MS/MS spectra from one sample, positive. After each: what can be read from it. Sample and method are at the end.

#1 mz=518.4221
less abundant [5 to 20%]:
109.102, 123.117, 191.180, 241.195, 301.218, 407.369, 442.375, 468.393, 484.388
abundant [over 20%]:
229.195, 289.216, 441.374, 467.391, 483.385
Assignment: Fragment formulas: 483.385 C32H51O3+, 441.374 C30H49O2+, 407.369 C30H47+, 301.218 C20H29O2+, 289.216 C19H29O2+, 229.195 C17H25+. Likely formula C32H52O4 ([M+NH4]+, ion C32H56NO4+). tR 923 s.

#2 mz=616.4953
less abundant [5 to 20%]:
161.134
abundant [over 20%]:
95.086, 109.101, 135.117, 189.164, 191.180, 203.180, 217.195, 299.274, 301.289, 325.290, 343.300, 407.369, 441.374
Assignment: Likely formula C38H62O5 ([M+NH4]+, ion C38H66NO5+). Class: Prenol lipids. tR 930 s.

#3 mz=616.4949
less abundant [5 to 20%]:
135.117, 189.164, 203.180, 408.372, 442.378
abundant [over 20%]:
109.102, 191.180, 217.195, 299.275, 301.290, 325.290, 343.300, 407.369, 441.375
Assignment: Likely formula C38H62O5 ([M+NH4]+, ion C38H66NO5+). Class: Prenol lipids. tR 907 s.

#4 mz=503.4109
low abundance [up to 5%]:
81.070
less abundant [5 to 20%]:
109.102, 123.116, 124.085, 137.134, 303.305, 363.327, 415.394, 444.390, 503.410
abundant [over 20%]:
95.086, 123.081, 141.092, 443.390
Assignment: Fragment formulas: 443.390 C30H51O2+, 141.092 C8H13O2+, 123.081 C8H11O+, 95.086 C7H11+. Ion formula C32H55O4+; adduct and structure open. tR 908 s.

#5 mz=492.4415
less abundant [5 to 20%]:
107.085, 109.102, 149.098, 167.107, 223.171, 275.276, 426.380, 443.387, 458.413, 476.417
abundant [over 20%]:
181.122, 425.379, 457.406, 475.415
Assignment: Main product ions: 475.415 C31H55O3+, 457.406 C31H53O2+, 425.379 C30H49O+. Best ion formula, uncertain: C31H58NO3+. tR 906 s.

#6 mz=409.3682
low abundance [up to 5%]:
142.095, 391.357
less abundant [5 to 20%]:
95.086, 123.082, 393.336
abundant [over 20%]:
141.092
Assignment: Best ion formula, uncertain: C26H49O3+. Class: Fatty Acyls. tR 925 s.

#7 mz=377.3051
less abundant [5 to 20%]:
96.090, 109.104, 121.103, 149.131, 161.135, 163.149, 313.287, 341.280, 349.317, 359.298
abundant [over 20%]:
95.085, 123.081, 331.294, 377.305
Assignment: Ion formula C24H41O3+; adduct and structure open. tR 917 s.

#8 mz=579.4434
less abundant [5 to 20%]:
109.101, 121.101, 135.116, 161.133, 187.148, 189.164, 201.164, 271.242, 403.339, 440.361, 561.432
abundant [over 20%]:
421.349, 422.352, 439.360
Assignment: Best ion formula, uncertain: C38H59O4+. tR 913 s.

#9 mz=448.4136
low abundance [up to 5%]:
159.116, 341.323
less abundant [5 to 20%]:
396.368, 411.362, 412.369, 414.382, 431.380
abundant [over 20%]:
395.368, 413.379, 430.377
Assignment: Fragments: 413.379 C29H49O+, 395.368 C29H47+. Likely formula C29H50O2 ([M+NH4]+, ion C29H54NO2+). Class: Steroids and steroid derivatives. tR 917 s.

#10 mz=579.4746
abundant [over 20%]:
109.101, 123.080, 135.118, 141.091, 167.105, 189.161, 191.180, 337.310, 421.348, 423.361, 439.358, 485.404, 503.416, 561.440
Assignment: Ion formula C34H63N2O5+; adduct and structure open. Another ion of the same compound would help confirm this. tR 922 s.

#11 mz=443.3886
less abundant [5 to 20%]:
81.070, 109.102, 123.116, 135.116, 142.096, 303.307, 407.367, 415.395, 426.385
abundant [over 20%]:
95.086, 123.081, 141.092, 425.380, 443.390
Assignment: Ion formula C30H51O2+; adduct and structure open. tR 916 s.

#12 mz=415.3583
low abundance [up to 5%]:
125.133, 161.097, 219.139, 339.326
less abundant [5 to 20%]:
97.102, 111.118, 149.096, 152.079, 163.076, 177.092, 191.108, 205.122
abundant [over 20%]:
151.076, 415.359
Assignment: Ion formula C28H47O2+; adduct and structure open. tR 937 s.

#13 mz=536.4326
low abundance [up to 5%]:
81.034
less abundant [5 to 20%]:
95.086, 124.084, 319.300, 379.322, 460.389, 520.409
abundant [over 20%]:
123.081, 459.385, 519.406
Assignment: Fragment formulas: 519.406 C32H55O5+, 459.385 C30H51O3+, 319.300 C22H39O+, 123.081 C8H11O+. Likely formula C32H54O5 ([M+NH4]+, ion C32H58NO5+). tR 930 s.

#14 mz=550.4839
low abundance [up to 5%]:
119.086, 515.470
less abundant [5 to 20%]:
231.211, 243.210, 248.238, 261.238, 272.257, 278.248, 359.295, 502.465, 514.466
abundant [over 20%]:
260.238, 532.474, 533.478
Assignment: Peaks explained: 532.474 C34H62NO3+, 278.248 C18H32NO+, 260.238 C18H30N+. Likely formula C34H63NO4 ([M+H]+, ion C34H64NO4+). Class: Fatty Acyls. tR 936 s.

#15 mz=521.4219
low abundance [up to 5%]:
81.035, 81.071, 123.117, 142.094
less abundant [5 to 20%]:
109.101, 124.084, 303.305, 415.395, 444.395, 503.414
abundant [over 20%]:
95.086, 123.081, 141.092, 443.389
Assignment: Likely formula C32H56O5 ([M+H]+, ion C32H57O5+). tR 922 s.

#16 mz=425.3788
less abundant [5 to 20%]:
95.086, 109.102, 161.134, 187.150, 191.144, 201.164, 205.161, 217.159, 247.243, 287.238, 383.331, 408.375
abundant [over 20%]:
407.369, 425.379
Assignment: Main product ions: 407.369 C30H47+, 383.331 C27H43O+, 247.243 C18H31+, 191.144 C13H19O+. Ion formula C30H49O+; adduct and structure open. tR 933 s.

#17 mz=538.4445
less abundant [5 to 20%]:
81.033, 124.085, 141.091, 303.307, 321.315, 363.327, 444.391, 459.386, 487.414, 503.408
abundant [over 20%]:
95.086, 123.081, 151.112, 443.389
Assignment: Likely formula C32H56O5 ([M+NH4]+, ion C32H60NO5+). tR 918 s.

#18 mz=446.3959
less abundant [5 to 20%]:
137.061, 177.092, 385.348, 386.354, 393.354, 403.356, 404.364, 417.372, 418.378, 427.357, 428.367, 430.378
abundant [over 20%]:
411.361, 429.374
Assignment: Not annotated. tR 928 s.

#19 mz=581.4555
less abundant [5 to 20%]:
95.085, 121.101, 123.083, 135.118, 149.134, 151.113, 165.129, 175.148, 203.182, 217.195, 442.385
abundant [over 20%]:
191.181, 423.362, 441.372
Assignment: Fragment formulas: 441.372 C30H49O2+, 423.362 C30H47O+, 191.181 C14H23+. Ion formula C38H61O4+; adduct and structure open. Class: Prenol lipids. tR 918 s.

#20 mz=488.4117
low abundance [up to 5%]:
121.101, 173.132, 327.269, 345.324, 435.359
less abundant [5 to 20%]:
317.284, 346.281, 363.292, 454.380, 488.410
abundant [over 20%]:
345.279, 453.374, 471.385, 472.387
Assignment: Best ion formula, uncertain: C31H54NO3+. tR 935 s.

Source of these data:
Source given for the study: eudicotyledons
Mass spectrometer: Maxis II q-TOF
Preparation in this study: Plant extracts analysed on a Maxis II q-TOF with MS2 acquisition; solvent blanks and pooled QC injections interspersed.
Study: Various plant parts
Tags: Euphorbia, LC-MS
Accession: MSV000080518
